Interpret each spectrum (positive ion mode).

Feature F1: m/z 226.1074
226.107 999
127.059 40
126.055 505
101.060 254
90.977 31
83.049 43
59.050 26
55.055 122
C11H16NO4+; most likely C11H15NO4 as [M+H]+. No structure assigned. Estimated probability 0.85. Eluted at 1.0 min.
Peak formulas, by exact mass: m/z 226.107 precursor | m/z 126.055 C6H8NO2+ loss of C5H8O2 | m/z 101.060 C5H9O2+ loss of C6H7NO2 | m/z 83.049 C5H7O+ loss of C6H9NO3 | m/z 59.050 C3H7O+ loss of C8H9NO3 | m/z 55.055 C4H7+ loss of C7H9NO4
Chance of each structure for C11H15NO4 [M+H]+: 5-(3-hydroxy-2-methyl-4-oxo-1-pyridinyl)pentanoic acid, Cc1c(O)c(=O)ccn1CCCCC(=O)O: 17% | not listed: 83%

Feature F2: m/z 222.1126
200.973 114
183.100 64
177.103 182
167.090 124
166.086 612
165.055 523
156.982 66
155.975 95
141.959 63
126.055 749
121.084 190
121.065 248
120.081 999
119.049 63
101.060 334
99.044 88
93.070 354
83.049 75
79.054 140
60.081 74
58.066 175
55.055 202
C12H16NO3+; most likely C12H15NO3 as [M+H]+. No structure assigned. Estimated probability 0.91. Eluted at 1.0 min.
Peak formulas, by exact mass: m/z 166.086 C9H12NO2+ loss of C3H4O | m/z 165.055 C9H9O3+ loss of C3H7N | m/z 126.055 C6H8NO2+ loss of C6H8O | m/z 121.065 C8H9O+ loss of C4H7NO2 | m/z 120.081 C8H10N+ loss of C4H6O3 | m/z 119.049 C8H7O+ loss of C4H9NO2 | m/z 101.060 C5H9O2+ loss of C7H7NO | m/z 99.044 C5H7O2+ loss of C7H9NO | m/z 93.070 C7H9+ loss of C5H7NO3 | m/z 83.049 C5H7O+ loss of C7H9NO2 | m/z 79.054 C6H7+ loss of C6H9NO3 | m/z 60.081 C3H10N+ loss of C9H6O3 | m/z 58.066 C3H8N+ loss of C9H8O3 | m/z 55.055 C4H7+ loss of C8H9NO3

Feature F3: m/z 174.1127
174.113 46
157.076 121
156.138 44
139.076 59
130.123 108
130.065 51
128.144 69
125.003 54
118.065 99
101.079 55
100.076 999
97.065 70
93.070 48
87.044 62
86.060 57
Ion formula C8H16NO3+; adduct and structure open. Estimated probability 0.99. Eluted at 1.0 min.
Peak formulas, by exact mass: m/z 174.113 precursor | m/z 139.076 C8H11O2+ loss of H2O + NH3 | m/z 130.123 C7H16NO+ loss of CO2 | m/z 100.076 C5H10NO+ loss of C3H6O2 | m/z 97.065 C6H9O+ loss of C2H7NO2 | m/z 93.070 C7H9+ loss of CH7NO3 | m/z 87.044 C4H7O2+ loss of C4H9NO | m/z 86.060 C4H8NO+ loss of C4H8O2

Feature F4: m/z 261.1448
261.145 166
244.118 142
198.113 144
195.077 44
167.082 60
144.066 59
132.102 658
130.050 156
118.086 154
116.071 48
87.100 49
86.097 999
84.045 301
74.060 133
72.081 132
Tentative: gamma-Glutamylleucine (C11H20N2O5, [M+H]+), CC(C)CC(N=C(O)CCC(N)C(=O)O)C(=O)O, or a close isomer. Eluted at 1.1 min.
Peak formulas, by exact mass: m/z 261.145 precursor | m/z 244.118 C11H18NO5+ loss of NH3 | m/z 198.113 C10H16NO3+ loss of CH5NO2 | m/z 132.102 C6H14NO2+ loss of C5H7NO3 | m/z 130.050 C5H8NO3+ loss of C6H13NO2 | m/z 86.097 C5H12N+ loss of C6H9NO5 | m/z 84.045 C4H6NO+ loss of C7H15NO4

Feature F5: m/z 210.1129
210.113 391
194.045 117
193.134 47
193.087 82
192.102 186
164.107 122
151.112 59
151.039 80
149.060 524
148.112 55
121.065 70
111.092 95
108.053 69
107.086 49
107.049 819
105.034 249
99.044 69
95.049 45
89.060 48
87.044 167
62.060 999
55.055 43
Ion formula C11H16NO3+; adduct and structure open. Estimated probability 1.00. Eluted at 1.3 min.
Peak formulas, by exact mass: m/z 210.113 precursor | m/z 193.087 C11H13O3+ loss of NH3 | m/z 192.102 C11H14NO2+ loss of H2O | m/z 164.107 C10H14NO+ loss of CH2O2 | m/z 151.112 C10H15O+ loss of CHNO2 | m/z 151.039 C8H7O3+ loss of C3H9N | m/z 149.060 C9H9O2+ loss of C2H7NO | m/z 148.112 C10H14N+ loss of CH2O3 | m/z 121.065 C8H9O+ loss of C3H7NO2 | m/z 107.086 C8H11+ loss of C3H5NO3 | m/z 107.049 C7H7O+ loss of C4H9NO2 | m/z 105.034 C7H5O+ loss of C4H11NO2 | m/z 99.044 C5H7O2+ loss of C6H9NO | m/z 95.049 C6H7O+ loss of C5H9NO2 | m/z 87.044 C4H7O2+ loss of C7H9NO | m/z 62.060 C2H8NO+ loss of C9H8O2 | m/z 55.055 C4H7+ loss of C7H9NO3

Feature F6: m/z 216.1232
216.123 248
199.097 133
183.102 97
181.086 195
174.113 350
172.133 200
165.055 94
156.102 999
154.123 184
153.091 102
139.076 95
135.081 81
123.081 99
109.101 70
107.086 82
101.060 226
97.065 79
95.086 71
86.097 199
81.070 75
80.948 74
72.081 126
Ion formula C10H18NO4+; adduct and structure open. Estimated probability 1.00. Eluted at 1.3 min.
Peak formulas, by exact mass: m/z 216.123 precursor | m/z 199.097 C10H15O4+ loss of NH3 | m/z 181.086 C10H13O3+ loss of H2O + NH3 | m/z 174.113 C8H16NO3+ loss of C2H2O | m/z 172.133 C9H18NO2+ loss of CO2 | m/z 156.102 C8H14NO2+ loss of C2H4O2 | m/z 154.123 C9H16NO+ loss of CH2O3 | m/z 153.091 C9H13O2+ loss of CH5NO2 | m/z 139.076 C8H11O2+ loss of C2H7NO2 | m/z 135.081 C9H11O+ loss of CH7NO3 | m/z 123.081 C8H11O+ loss of C2H7NO3 | m/z 109.101 C8H13+ loss of C2H5NO4 | m/z 107.086 C8H11+ loss of C2H7NO4 | m/z 101.060 C5H9O2+ loss of C5H9NO2 | m/z 97.065 C6H9O+ loss of C4H9NO3 | m/z 95.086 C7H11+ loss of C3H7NO4 | m/z 86.097 C5H12N+ loss of C5H6O4 | m/z 81.070 C6H9+ loss of C4H9NO4 | m/z 72.081 C4H10N+ loss of C6H8O4

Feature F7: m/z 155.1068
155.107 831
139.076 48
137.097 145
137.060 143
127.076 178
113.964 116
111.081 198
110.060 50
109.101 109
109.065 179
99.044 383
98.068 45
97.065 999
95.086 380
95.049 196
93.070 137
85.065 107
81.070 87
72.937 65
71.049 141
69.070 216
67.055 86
Ion formula C9H15O2+; adduct and structure open. Estimated probability 1.00. Eluted at 1.4 min.
Peak formulas, by exact mass: m/z 155.107 precursor | m/z 139.076 C8H11O2+ loss of CH4 | m/z 137.097 C9H13O+ loss of H2O | m/z 127.076 C7H11O2+ loss of C2H4 | m/z 111.081 C7H11O+ loss of C2H4O | m/z 109.101 C8H13+ loss of CH2O2 | m/z 109.065 C7H9O+ loss of C2H6O | m/z 99.044 C5H7O2+ loss of C4H8 | m/z 97.065 C6H9O+ loss of C3H6O | m/z 95.086 C7H11+ loss of C2H4O2 | m/z 95.049 C6H7O+ loss of C3H8O | m/z 93.070 C7H9+ loss of C2H6O2 | m/z 85.065 C5H9O+ loss of C4H6O | m/z 81.070 C6H9+ loss of C3H6O2 | m/z 71.049 C4H7O+ loss of C5H8O | m/z 69.070 C5H9+ loss of C4H6O2 | m/z 67.055 C5H7+ loss of C4H8O2

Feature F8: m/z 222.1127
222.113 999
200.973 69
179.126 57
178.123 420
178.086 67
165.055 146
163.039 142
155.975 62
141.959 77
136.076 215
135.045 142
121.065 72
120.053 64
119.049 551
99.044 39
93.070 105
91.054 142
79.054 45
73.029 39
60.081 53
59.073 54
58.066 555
Ion formula C12H16NO3+; adduct and structure open. Estimated probability 1.00. Eluted at 1.4 min.
Peak formulas, by exact mass: m/z 222.113 precursor | m/z 178.123 C11H16NO+ loss of CO2 | m/z 178.086 C10H12NO2+ loss of C2H4O | m/z 165.055 C9H9O3+ loss of C3H7N | m/z 163.039 C9H7O3+ loss of C3H9N | m/z 136.076 C8H10NO+ loss of C4H6O2 | m/z 135.045 C8H7O2+ loss of C4H9NO | m/z 121.065 C8H9O+ loss of C4H7NO2 | m/z 119.049 C8H7O+ loss of C4H9NO2 | m/z 99.044 C5H7O2+ loss of C7H9NO | m/z 93.070 C7H9+ loss of C5H7NO3 | m/z 91.054 C7H7+ loss of C5H9NO3 | m/z 79.054 C6H7+ loss of C6H9NO3 | m/z 73.029 C3H5O2+ loss of C9H11NO | m/z 60.081 C3H10N+ loss of C9H6O3 | m/z 58.066 C3H8N+ loss of C9H8O3

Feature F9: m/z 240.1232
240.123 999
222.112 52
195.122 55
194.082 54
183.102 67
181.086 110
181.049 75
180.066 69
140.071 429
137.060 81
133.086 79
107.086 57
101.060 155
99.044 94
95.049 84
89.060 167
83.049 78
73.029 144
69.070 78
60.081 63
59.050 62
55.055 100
Ion formula C12H18NO4+; adduct and structure open. Estimated probability 0.97. Eluted at 1.5 min.
Peak formulas, by exact mass: m/z 240.123 precursor | m/z 222.112 C12H16NO3+ loss of H2O | m/z 194.082 C10H12NO3+ loss of C2H6O | m/z 183.102 C10H15O3+ loss of C2H3NO | m/z 181.086 C10H13O3+ loss of C2H5NO | m/z 181.049 C9H9O4+ loss of C3H9N | m/z 180.066 C9H10NO3+ loss of C3H8O | m/z 140.071 C7H10NO2+ loss of C5H8O2 | m/z 137.060 C8H9O2+ loss of C4H9NO2 | m/z 133.086 C6H13O3+ loss of C6H5NO | m/z 107.086 C8H11+ loss of C4H7NO4 | m/z 101.060 C5H9O2+ loss of C7H9NO2 | m/z 99.044 C5H7O2+ loss of C7H11NO2 | m/z 95.049 C6H7O+ loss of C6H11NO3 | m/z 89.060 C4H9O2+ loss of C8H9NO2 | m/z 83.049 C5H7O+ loss of C7H11NO3 | m/z 73.029 C3H5O2+ loss of C9H13NO2 | m/z 69.070 C5H9+ loss of C7H9NO4 | m/z 60.081 C3H10N+ loss of C9H8O4 | m/z 59.050 C3H7O+ loss of C9H11NO3 | m/z 55.055 C4H7+ loss of C8H11NO4

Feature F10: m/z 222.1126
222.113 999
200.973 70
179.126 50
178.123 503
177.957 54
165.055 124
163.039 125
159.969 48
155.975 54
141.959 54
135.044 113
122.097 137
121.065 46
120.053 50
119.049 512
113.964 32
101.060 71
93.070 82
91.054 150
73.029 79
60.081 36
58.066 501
Ion formula C12H16NO3+; adduct and structure open. Estimated probability 1.00. Eluted at 1.6 min.
Peak formulas, by exact mass: m/z 222.113 precursor | m/z 178.123 C11H16NO+ loss of CO2 | m/z 165.055 C9H9O3+ loss of C3H7N | m/z 163.039 C9H7O3+ loss of C3H9N | m/z 135.044 C8H7O2+ loss of C4H9NO | m/z 122.097 C8H12N+ loss of C4H4O3 | m/z 121.065 C8H9O+ loss of C4H7NO2 | m/z 119.049 C8H7O+ loss of C4H9NO2 | m/z 101.060 C5H9O2+ loss of C7H7NO | m/z 93.070 C7H9+ loss of C5H7NO3 | m/z 91.054 C7H7+ loss of C5H9NO3 | m/z 73.029 C3H5O2+ loss of C9H11NO | m/z 60.081 C3H10N+ loss of C9H6O3 | m/z 58.066 C3H8N+ loss of C9H8O3

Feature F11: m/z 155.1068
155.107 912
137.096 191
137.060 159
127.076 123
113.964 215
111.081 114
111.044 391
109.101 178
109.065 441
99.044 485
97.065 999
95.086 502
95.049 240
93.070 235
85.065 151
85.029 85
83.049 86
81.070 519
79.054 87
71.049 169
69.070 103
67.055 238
Ion formula C9H15O2+; adduct and structure open. Estimated probability 1.00. Eluted at 1.6 min.
Peak formulas, by exact mass: m/z 155.107 precursor | m/z 137.096 C9H13O+ loss of H2O | m/z 127.076 C7H11O2+ loss of C2H4 | m/z 111.081 C7H11O+ loss of C2H4O | m/z 111.044 C6H7O2+ loss of C3H8 | m/z 109.101 C8H13+ loss of CH2O2 | m/z 109.065 C7H9O+ loss of C2H6O | m/z 99.044 C5H7O2+ loss of C4H8 | m/z 97.065 C6H9O+ loss of C3H6O | m/z 95.086 C7H11+ loss of C2H4O2 | m/z 95.049 C6H7O+ loss of C3H8O | m/z 93.070 C7H9+ loss of C2H6O2 | m/z 85.065 C5H9O+ loss of C4H6O | m/z 85.029 C4H5O2+ loss of C5H10 | m/z 83.049 C5H7O+ loss of C4H8O | m/z 81.070 C6H9+ loss of C3H6O2 | m/z 79.054 C6H7+ loss of C3H8O2 | m/z 71.049 C4H7O+ loss of C5H8O | m/z 69.070 C5H9+ loss of C4H6O2 | m/z 67.055 C5H7+ loss of C4H8O2

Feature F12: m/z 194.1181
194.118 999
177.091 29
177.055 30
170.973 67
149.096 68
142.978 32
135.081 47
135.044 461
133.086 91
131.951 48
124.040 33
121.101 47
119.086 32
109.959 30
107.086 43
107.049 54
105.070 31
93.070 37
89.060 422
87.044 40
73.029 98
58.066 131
Ion formula C11H16NO2+; adduct and structure open. Estimated probability 0.93. Eluted at 1.6 min.
Peak formulas, by exact mass: m/z 194.118 precursor | m/z 177.091 C11H13O2+ loss of NH3 | m/z 149.096 C10H13O+ loss of CH3NO | m/z 135.081 C9H11O+ loss of C2H5NO | m/z 135.044 C8H7O2+ loss of C3H9N | m/z 124.040 C6H6NO2+ loss of C5H10 | m/z 121.101 C9H13+ loss of C2H3NO2 | m/z 119.086 C9H11+ loss of C2H5NO2 | m/z 107.086 C8H11+ loss of C3H5NO2 | m/z 107.049 C7H7O+ loss of C4H9NO | m/z 105.070 C8H9+ loss of C3H7NO2 | m/z 93.070 C7H9+ loss of C4H7NO2 | m/z 87.044 C4H7O2+ loss of C7H9N | m/z 73.029 C3H5O2+ loss of C8H11N | m/z 58.066 C3H8N+ loss of C8H8O2
Chance of each structure for C11H16NO2 [M]+: (4-carboxyphenyl)methyl-trimethylazanium, C[N+](C)(C)Cc1ccc(C(=O)O)cc1: 10% | not listed: 90%

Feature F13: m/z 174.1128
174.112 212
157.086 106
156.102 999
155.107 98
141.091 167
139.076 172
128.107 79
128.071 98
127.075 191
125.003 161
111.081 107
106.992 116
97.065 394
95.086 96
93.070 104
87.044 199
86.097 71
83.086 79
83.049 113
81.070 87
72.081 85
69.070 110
Ion formula C8H16NO3+; adduct and structure open. Estimated probability 0.94. Eluted at 1.7 min.
Peak formulas, by exact mass: m/z 174.112 precursor | m/z 157.086 C8H13O3+ loss of NH3 | m/z 156.102 C8H14NO2+ loss of H2O | m/z 139.076 C8H11O2+ loss of H2O + NH3 | m/z 128.107 C7H14NO+ loss of CH2O2 | m/z 128.071 C6H10NO2+ loss of C2H6O | m/z 127.075 C7H11O2+ loss of CH5NO | m/z 111.081 C7H11O+ loss of CH5NO2 | m/z 97.065 C6H9O+ loss of C2H7NO2 | m/z 95.086 C7H11+ loss of CH5NO3 | m/z 93.070 C7H9+ loss of CH7NO3 | m/z 87.044 C4H7O2+ loss of C4H9NO | m/z 86.097 C5H12N+ loss of C3H4O3 | m/z 83.086 C6H11+ loss of C2H5NO3 | m/z 83.049 C5H7O+ loss of C3H9NO2 | m/z 81.070 C6H9+ loss of C2H7NO3 | m/z 72.081 C4H10N+ loss of C4H6O3 | m/z 69.070 C5H9+ loss of C3H7NO3

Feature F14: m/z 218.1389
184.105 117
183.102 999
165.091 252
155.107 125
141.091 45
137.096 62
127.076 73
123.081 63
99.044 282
C10H20NO4+; most likely C10H16O4 as [M+NH4]+. No structure assigned. Estimated probability 0.99. Eluted at 1.7 min.
Peak formulas, by exact mass: m/z 183.102 C10H15O3+ loss of H2O + NH3 | m/z 165.091 C10H13O2+ loss of 2 H2O + NH3 | m/z 155.107 C9H15O2+ loss of CH5NO2 | m/z 141.091 C8H13O2+ loss of C2H7NO2 | m/z 137.096 C9H13O+ loss of CH7NO3 | m/z 127.076 C7H11O2+ loss of C3H9NO2 | m/z 123.081 C8H11O+ loss of C2H9NO3 | m/z 99.044 C5H7O2+ loss of C5H13NO2
Chance of each structure for C10H16O4 [M+NH4]+: 6,9-dioxo-decanoic acid, CC(=O)CCC(=O)CCCCC(=O)O: 18% | not listed: 82%

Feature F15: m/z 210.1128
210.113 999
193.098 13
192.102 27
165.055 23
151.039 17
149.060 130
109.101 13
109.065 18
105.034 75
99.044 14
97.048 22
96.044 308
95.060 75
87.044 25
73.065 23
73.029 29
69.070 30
Ion formula C11H16NO3+; adduct and structure open. Estimated probability 0.98. Eluted at 1.7 min.
Peak formulas, by exact mass: m/z 210.113 precursor | m/z 192.102 C11H14NO2+ loss of H2O | m/z 165.055 C9H9O3+ loss of C2H7N | m/z 151.039 C8H7O3+ loss of C3H9N | m/z 149.060 C9H9O2+ loss of C2H7NO | m/z 109.101 C8H13+ loss of C3H3NO3 | m/z 109.065 C7H9O+ loss of C4H7NO2 | m/z 105.034 C7H5O+ loss of C4H11NO2 | m/z 99.044 C5H7O2+ loss of C6H9NO | m/z 96.044 C5H6NO+ loss of C6H10O2 | m/z 87.044 C4H7O2+ loss of C7H9NO | m/z 73.065 C4H9O+ loss of C7H7NO2 | m/z 73.029 C3H5O2+ loss of C8H11NO | m/z 69.070 C5H9+ loss of C6H7NO3

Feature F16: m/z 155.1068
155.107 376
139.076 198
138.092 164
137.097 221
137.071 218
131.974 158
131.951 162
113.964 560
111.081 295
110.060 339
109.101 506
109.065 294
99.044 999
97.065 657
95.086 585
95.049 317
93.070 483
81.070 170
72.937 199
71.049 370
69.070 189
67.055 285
Ion formula C9H15O2+; adduct and structure open. May be an in-source fragment. Estimated probability 1.00. Eluted at 1.8 min.
Peak formulas, by exact mass: m/z 155.107 precursor | m/z 139.076 C8H11O2+ loss of CH4 | m/z 137.097 C9H13O+ loss of H2O | m/z 111.081 C7H11O+ loss of C2H4O | m/z 109.101 C8H13+ loss of CH2O2 | m/z 109.065 C7H9O+ loss of C2H6O | m/z 99.044 C5H7O2+ loss of C4H8 | m/z 97.065 C6H9O+ loss of C3H6O | m/z 95.086 C7H11+ loss of C2H4O2 | m/z 95.049 C6H7O+ loss of C3H8O | m/z 93.070 C7H9+ loss of C2H6O2 | m/z 81.070 C6H9+ loss of C3H6O2 | m/z 71.049 C4H7O+ loss of C5H8O | m/z 69.070 C5H9+ loss of C4H6O2 | m/z 67.055 C5H7+ loss of C4H8O2

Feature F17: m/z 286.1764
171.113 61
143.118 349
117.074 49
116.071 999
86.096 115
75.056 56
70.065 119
C13H24N3O4+; most likely C13H23N3O4 as [M+H]+. No structure assigned. Estimated probability 0.97. Eluted at 1.8 min.
Peak formulas, by exact mass: m/z 171.113 C8H15N2O2+ loss of C5H9NO2 | m/z 143.118 C7H15N2O+ loss of C6H9NO3 | m/z 116.071 C5H10NO2+ loss of C8H14N2O2 | m/z 86.096 C5H12N+ | m/z 75.056 C2H7N2O+ | m/z 70.065 C4H8N+
Chance of each structure for C13H23N3O4 [M+H]+: Ala-Val-Pro, CC(N)C(=O)NC(C(=O)N1CCCC1C(=O)O)C(C)C: 51% | Val-Ala-Pro, CC(NC(=O)C(N)C(C)C)C(=O)N1CCCC1C(=O)O: 4% | CC(C)CC(N)C(=O)NCC(=O)N1CCCC1C(=O)O: 4% | not listed: 41%

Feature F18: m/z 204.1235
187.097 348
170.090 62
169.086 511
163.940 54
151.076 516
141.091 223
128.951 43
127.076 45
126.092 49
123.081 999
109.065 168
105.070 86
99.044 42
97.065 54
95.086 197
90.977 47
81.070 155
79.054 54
C9H18NO4+; most likely C9H14O4 as [M+NH4]+. No structure assigned. Estimated probability 0.96. Eluted at 1.8 min.
Peak formulas, by exact mass: m/z 187.097 C9H15O4+ loss of NH3 | m/z 169.086 C9H13O3+ loss of H2O + NH3 | m/z 151.076 C9H11O2+ loss of 2 H2O + NH3 | m/z 141.091 C8H13O2+ loss of CH5NO2 | m/z 127.076 C7H11O2+ loss of C2H7NO2 | m/z 123.081 C8H11O+ loss of CH7NO3 | m/z 109.065 C7H9O+ loss of C2H9NO3 | m/z 105.070 C8H9+ loss of CH9NO4 | m/z 99.044 C5H7O2+ loss of C4H11NO2 | m/z 97.065 C6H9O+ loss of C3H9NO3 | m/z 95.086 C7H11+ loss of C2H7NO4 | m/z 81.070 C6H9+ loss of C3H9NO4 | m/z 79.054 C6H7+ loss of C3H11NO4

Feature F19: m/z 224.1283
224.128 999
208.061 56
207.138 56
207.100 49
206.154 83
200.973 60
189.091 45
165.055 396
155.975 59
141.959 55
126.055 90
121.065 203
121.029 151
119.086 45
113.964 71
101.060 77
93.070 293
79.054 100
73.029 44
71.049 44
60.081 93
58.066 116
Ion formula C12H18NO3+; adduct and structure open. Estimated probability 0.99. Eluted at 1.9 min.
Peak formulas, by exact mass: m/z 224.128 precursor | m/z 189.091 C12H13O2+ loss of H2O + NH3 | m/z 165.055 C9H9O3+ loss of C3H9N | m/z 126.055 C6H8NO2+ loss of C6H10O | m/z 121.065 C8H9O+ loss of C4H9NO2 | m/z 121.029 C7H5O2+ loss of C5H13NO | m/z 119.086 C9H11+ loss of C3H7NO3 | m/z 101.060 C5H9O2+ loss of C7H9NO | m/z 93.070 C7H9+ loss of C5H9NO3 | m/z 79.054 C6H7+ loss of C6H11NO3 | m/z 73.029 C3H5O2+ loss of C9H13NO | m/z 71.049 C4H7O+ loss of C8H11NO2 | m/z 60.081 C3H10N+ loss of C9H8O3 | m/z 58.066 C3H8N+ loss of C9H10O3

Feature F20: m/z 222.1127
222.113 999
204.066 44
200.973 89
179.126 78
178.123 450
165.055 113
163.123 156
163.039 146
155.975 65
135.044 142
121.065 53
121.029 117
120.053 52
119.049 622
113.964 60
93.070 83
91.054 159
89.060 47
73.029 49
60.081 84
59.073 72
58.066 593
Ion formula C12H16NO3+; adduct and structure open. Estimated probability 1.00. Eluted at 1.9 min.
Peak formulas, by exact mass: m/z 222.113 precursor | m/z 178.123 C11H16NO+ loss of CO2 | m/z 165.055 C9H9O3+ loss of C3H7N | m/z 163.039 C9H7O3+ loss of C3H9N | m/z 135.044 C8H7O2+ loss of C4H9NO | m/z 121.065 C8H9O+ loss of C4H7NO2 | m/z 121.029 C7H5O2+ loss of C5H11NO | m/z 119.049 C8H7O+ loss of C4H9NO2 | m/z 93.070 C7H9+ loss of C5H7NO3 | m/z 91.054 C7H7+ loss of C5H9NO3 | m/z 73.029 C3H5O2+ loss of C9H11NO | m/z 60.081 C3H10N+ loss of C9H6O3 | m/z 58.066 C3H8N+ loss of C9H8O3

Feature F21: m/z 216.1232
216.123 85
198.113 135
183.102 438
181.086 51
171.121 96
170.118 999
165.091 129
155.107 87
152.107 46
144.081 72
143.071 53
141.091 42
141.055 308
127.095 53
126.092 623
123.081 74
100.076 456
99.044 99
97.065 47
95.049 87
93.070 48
Ion formula C10H18NO4+; adduct and structure open. Estimated probability 1.00. Eluted at 2.0 min.
Peak formulas, by exact mass: m/z 216.123 precursor | m/z 198.113 C10H16NO3+ loss of H2O | m/z 181.086 C10H13O3+ loss of H2O + NH3 | m/z 170.118 C9H16NO2+ loss of CH2O2 | m/z 155.107 C9H15O2+ loss of CH3NO2 | m/z 152.107 C9H14NO+ loss of CH2O2 + H2O | m/z 144.081 C10H10N+ loss of H8O4 | m/z 143.071 C7H11O3+ loss of C3H7NO | m/z 141.091 C8H13O2+ loss of C2H5NO2 | m/z 141.055 C7H9O3+ loss of C3H9NO | m/z 126.092 C7H12NO+ loss of C3H6O3 | m/z 123.081 C8H11O+ loss of C2H7NO3 | m/z 100.076 C5H10NO+ loss of C5H8O3 | m/z 99.044 C5H7O2+ loss of C5H11NO2 | m/z 97.065 C6H9O+ loss of C4H9NO3 | m/z 95.049 C6H7O+ loss of C4H11NO3 | m/z 93.070 C7H9+ loss of C3H9NO4

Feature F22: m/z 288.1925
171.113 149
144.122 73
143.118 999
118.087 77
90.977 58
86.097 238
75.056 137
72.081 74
C13H26N3O4+; most likely C13H25N3O4 as [M+H]+. No structure assigned. Estimated probability 0.95. Eluted at 2.0 min.
Peak formulas, by exact mass: m/z 171.113 C8H15N2O2+ loss of C5H11NO2 | m/z 143.118 C7H15N2O+ loss of C6H11NO3 | m/z 118.087 C5H12NO2+ loss of C8H14N2O2 | m/z 86.097 C5H12N+ | m/z 75.056 C2H7N2O+ | m/z 72.081 C4H10N+
Chance of each structure for C13H25N3O4 [M+H]+: Gly-Ile-Val, CCC(C)C(NC(=O)CN)C(=O)NC(C(=O)O)C(C)C: 23% | Gly-Leu-Val, CC(C)CC(NC(=O)CN)C(=O)NC(C(=O)O)C(C)C: 7% | not listed: 70%

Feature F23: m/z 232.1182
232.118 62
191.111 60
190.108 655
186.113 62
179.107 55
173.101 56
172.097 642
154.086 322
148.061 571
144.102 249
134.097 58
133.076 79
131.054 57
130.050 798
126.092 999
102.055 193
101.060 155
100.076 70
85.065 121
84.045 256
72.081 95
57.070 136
C10H18NO5+; most likely C10H17NO5 as [M+H]+. No structure assigned. Likely class: Carboxylic acids and derivatives. Estimated probability 0.96. Eluted at 2.1 min.
Peak formulas, by exact mass: m/z 232.118 precursor | m/z 190.108 C8H16NO4+ loss of C2H2O | m/z 186.113 C9H16NO3+ loss of CH2O2 | m/z 172.097 C8H14NO3+ loss of C2H4O2 | m/z 154.086 C8H12NO2+ loss of C2H6O3 | m/z 148.061 C5H10NO4+ loss of C5H8O | m/z 144.102 C7H14NO2+ loss of C3H4O3 | m/z 134.097 C9H12N+ loss of CH6O5 | m/z 130.050 C5H8NO3+ loss of C5H10O2 | m/z 126.092 C7H12NO+ loss of C3H6O4 | m/z 102.055 C4H8NO2+ loss of C6H10O3 | m/z 101.060 C5H9O2+ loss of C5H9NO3 | m/z 100.076 C5H10NO+ loss of C5H8O4 | m/z 85.065 C5H9O+ loss of C5H9NO4 | m/z 84.045 C4H6NO+ loss of C6H12O4 | m/z 72.081 C4H10N+ loss of C6H8O5 | m/z 57.070 C4H9+ loss of C6H9NO5

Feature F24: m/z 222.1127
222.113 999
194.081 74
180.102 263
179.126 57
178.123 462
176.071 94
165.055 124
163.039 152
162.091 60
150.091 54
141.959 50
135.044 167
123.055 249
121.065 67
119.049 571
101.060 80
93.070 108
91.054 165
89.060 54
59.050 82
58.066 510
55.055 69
Ion formula C12H16NO3+; adduct and structure open. Estimated probability 0.98. Eluted at 2.1 min.
Peak formulas, by exact mass: m/z 222.113 precursor | m/z 194.081 C10H12NO3+ loss of C2H4 | m/z 180.102 C10H14NO2+ loss of C2H2O | m/z 178.123 C11H16NO+ loss of CO2 | m/z 176.071 C10H10NO2+ loss of C2H6O | m/z 165.055 C9H9O3+ loss of C3H7N | m/z 163.039 C9H7O3+ loss of C3H9N | m/z 162.091 C10H12NO+ loss of C2H4O2 | m/z 150.091 C9H12NO+ loss of C3H4O2 | m/z 135.044 C8H7O2+ loss of C4H9NO | m/z 121.065 C8H9O+ loss of C4H7NO2 | m/z 119.049 C8H7O+ loss of C4H9NO2 | m/z 101.060 C5H9O2+ loss of C7H7NO | m/z 93.070 C7H9+ loss of C5H7NO3 | m/z 91.054 C7H7+ loss of C5H9NO3 | m/z 59.050 C3H7O+ loss of C9H9NO2 | m/z 58.066 C3H8N+ loss of C9H8O3 | m/z 55.055 C4H7+ loss of C8H9NO3

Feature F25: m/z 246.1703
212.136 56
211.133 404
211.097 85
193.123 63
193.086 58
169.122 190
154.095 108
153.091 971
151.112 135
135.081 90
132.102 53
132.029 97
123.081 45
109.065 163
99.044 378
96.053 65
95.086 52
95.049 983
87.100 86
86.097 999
Ion formula C12H24NO4+; adduct and structure open. Estimated probability 1.00. Eluted at 2.1 min.
Peak formulas, by exact mass: m/z 211.133 C12H19O3+ loss of H2O + NH3 | m/z 193.123 C12H17O2+ loss of 2 H2O + NH3 | m/z 169.122 C10H17O2+ loss of C2H7NO2 | m/z 153.091 C9H13O2+ loss of C3H11NO2 | m/z 151.112 C10H15O+ loss of C2H9NO3 | m/z 135.081 C9H11O+ loss of C3H13NO3 | m/z 123.081 C8H11O+ loss of C4H13NO3 | m/z 109.065 C7H9O+ loss of C5H15NO3 | m/z 99.044 C5H7O2+ loss of C7H17NO2 | m/z 95.086 C7H11+ loss of C5H13NO4 | m/z 95.049 C6H7O+ loss of C6H17NO3

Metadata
Source: Homo sapiens
MS platform: Q Exactive
Study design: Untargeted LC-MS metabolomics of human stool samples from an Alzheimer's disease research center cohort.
This injection: material: stool
Title: U19 Stanford ADRC Samples
